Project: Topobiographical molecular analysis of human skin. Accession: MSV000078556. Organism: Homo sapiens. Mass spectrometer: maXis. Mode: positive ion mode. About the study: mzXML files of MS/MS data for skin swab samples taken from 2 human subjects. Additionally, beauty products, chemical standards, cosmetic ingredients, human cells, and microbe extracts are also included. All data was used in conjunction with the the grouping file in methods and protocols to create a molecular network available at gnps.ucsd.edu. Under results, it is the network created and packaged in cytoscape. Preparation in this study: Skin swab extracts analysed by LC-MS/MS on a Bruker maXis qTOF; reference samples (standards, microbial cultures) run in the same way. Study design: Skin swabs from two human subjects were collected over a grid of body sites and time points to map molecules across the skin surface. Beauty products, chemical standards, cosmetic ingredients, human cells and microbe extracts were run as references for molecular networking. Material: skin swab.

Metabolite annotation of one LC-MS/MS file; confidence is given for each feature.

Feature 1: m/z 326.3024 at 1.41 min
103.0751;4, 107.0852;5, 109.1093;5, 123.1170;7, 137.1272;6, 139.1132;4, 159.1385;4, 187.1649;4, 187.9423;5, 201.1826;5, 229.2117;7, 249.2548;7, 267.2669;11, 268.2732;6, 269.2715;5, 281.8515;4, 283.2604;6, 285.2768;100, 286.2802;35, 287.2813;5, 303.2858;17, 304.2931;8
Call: The ion is C20H40NO2+. Estimated probability 0.95.
Fragment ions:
- m/z 285.2768 C18H37O2+ loss of C2H3N
- m/z 283.2604 C18H35O2+ loss of C2H5N
- m/z 267.2669 C18H35O+ loss of C2H5NO
- m/z 249.2548 C18H33+ loss of C2H7NO2
- m/z 201.1826 C12H25O2+
- m/z 159.1385 C9H19O2+
- m/z 123.1170 C9H15+
- m/z 107.0852 C8H11+
- m/z 103.0751 C5H11O2+

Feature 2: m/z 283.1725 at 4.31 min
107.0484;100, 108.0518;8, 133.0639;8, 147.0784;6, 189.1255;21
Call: The ion is C19H23O2+. Estimated probability 1.00.
Fragment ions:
- m/z 189.1255 C13H17O+ loss of C6H6O
- m/z 147.0784 C10H11O+
- m/z 133.0639 C9H9O+
- m/z 107.0484 C7H7O+
Candidates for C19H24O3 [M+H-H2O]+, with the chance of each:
- Centrolobol, Oc1ccc(CCCCC(O)CCc2ccc(O)cc2)cc1, p=0.10
- something else, p=0.90

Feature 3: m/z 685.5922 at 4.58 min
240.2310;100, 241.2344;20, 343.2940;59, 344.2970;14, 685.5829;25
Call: The ion is C38H77N4O6+. Estimated probability 0.97.
Fragment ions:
- m/z 685.5829 C38H77N4O6+ (precursor)
- m/z 240.2310 C15H30NO+
Candidates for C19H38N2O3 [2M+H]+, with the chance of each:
- Lauramidopropyl betaine, CCCCCCCCCCCC(=O)NCCC[N+](C)(C)CC(=O)[O-], p=0.30
- something else, p=0.70

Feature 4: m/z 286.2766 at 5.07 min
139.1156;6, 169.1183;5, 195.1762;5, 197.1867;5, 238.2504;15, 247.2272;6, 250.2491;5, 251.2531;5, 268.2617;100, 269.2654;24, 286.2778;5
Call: Likely formula C17H35NO2 ([M+H]+, ion C17H36NO2+). Estimated probability 0.90.
Fragment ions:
- m/z 268.2617 C17H34NO+ loss of H2O
- m/z 250.2491 C17H32N+ loss of 2 H2O
- m/z 238.2504 C16H32N+ loss of CH4O2
- m/z 197.1867 C13H25O+ loss of C4H11NO

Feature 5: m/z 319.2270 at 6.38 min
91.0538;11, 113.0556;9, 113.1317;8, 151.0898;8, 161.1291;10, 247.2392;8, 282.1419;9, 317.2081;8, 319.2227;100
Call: The ion is C18H32NaO3+. This ion alone may not settle the call. Estimated probability 0.95.
Fragment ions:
- m/z 319.2227 C18H32NaO3+ (precursor)
- m/z 113.1317 C8H17+
- m/z 113.0556 C4H10NaO2+
- m/z 91.0538 C7H7+

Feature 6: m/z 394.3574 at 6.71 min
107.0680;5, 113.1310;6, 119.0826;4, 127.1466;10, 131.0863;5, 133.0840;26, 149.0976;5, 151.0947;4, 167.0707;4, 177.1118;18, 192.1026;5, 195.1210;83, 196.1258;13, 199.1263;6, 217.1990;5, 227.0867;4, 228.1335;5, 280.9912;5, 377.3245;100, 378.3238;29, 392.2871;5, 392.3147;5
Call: The ion is C21H48NO5+. Estimated probability 0.92.
Fragment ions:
- m/z 378.3238 C20H44NO5+ loss of CH4
- m/z 377.3245 C21H45O5+ loss of NH3
- m/z 195.1210 C8H19O5+
- m/z 151.0947 C6H15O4+
- m/z 131.0863 C10H11+
- m/z 127.1466 C9H19+
- m/z 113.1310 C8H17+
- m/z 107.0680 C4H11O3+

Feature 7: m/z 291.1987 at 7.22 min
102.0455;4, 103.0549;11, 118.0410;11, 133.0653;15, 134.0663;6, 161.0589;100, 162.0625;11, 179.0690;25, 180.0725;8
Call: [M+H]+ of C18H26O3: Octinoxate, CCCCC(CC)COC(=O)C=Cc1ccc(OC)cc1. Class: Cinnamic acids and derivatives. Estimated probability 0.97.
Fragment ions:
- m/z 179.0690 C10H11O3+
- m/z 161.0589 C10H9O2+
- m/z 133.0653 C9H9O+
- m/z 103.0549 C8H7+
Candidates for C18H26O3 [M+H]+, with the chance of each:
- Octinoxate, CCCCC(CC)COC(=O)C=Cc1ccc(OC)cc1, p=0.97
- something else, p=0.03

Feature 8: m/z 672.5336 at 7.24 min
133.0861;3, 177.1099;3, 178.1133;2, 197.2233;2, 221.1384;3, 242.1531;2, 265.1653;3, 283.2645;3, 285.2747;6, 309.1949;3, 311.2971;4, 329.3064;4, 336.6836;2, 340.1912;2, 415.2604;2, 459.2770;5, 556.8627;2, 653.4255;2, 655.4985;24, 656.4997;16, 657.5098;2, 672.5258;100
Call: Likely formula C34H70O11 ([M+NH4]+, ion C34H74NO11+). Class: Organooxygen compounds. Estimated probability 0.91.
Fragment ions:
- m/z 672.5258 C34H74NO11+ (precursor)
- m/z 655.4985 C34H71O11+ loss of NH3
- m/z 459.2770 C20H43O11+
- m/z 285.2747 C18H37O2+
- m/z 283.2645 C18H35O2+
- m/z 242.1531 C16H20NO+
- m/z 221.1384 C10H21O5+
- m/z 197.2233 C14H29+
- m/z 177.1099 C8H17O4+
- m/z 133.0861 C6H13O3+
Candidates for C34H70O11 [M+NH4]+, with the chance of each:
- CCCCCCCCCCCCCCOCCOCCOCCOCCOCCOCCOCCOCCOCCOCCO, p=0.53
- something else, p=0.47

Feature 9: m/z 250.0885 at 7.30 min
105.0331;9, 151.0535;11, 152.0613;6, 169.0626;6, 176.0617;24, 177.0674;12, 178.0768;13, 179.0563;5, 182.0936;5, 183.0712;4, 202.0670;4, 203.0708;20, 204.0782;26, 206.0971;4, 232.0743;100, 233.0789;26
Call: Likely formula C16H11NO2 ([M+H]+, ion C16H12NO2+). Estimated probability 0.97.
Fragment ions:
- m/z 232.0743 C16H10NO+ loss of H2O
- m/z 206.0971 C15H12N+ loss of CO2
- m/z 204.0782 C15H10N+ loss of CH2O2
- m/z 177.0674 C14H9+ loss of C2H3NO2
- m/z 169.0626 C12H9O+ loss of C4H3NO
- m/z 151.0535 C12H7+ loss of C4H5NO2
- m/z 105.0331 C7H5O+
Candidates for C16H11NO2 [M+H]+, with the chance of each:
- 2-Cyano-3,3-diphenylacrylic acid, N#CC(C(=O)O)=C(c1ccccc1)c1ccccc1, p=0.18
- O=C1C(=CNc2ccccc2)C(=O)c2ccccc21 (in silico), p=0.04
- something else, p=0.78

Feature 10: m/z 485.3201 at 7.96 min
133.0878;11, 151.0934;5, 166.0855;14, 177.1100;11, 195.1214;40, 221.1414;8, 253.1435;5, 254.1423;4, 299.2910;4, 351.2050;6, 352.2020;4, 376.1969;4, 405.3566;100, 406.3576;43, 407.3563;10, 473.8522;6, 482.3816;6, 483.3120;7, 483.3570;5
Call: Likely formula C23H48O8S ([M+H]+, ion C23H49O8S+). Estimated probability 0.93.
Fragment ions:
- m/z 405.3566 C23H49O5+ loss of SO3
- m/z 299.2910 C19H39O2+
- m/z 195.1214 C8H19O5+
- m/z 177.1100 C8H17O4+
Candidates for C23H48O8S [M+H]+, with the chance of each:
- CCCCCCCCCCCCCCCOCCOCCOCCOCCOS(=O)(=O)O, p=0.52
- something else, p=0.48
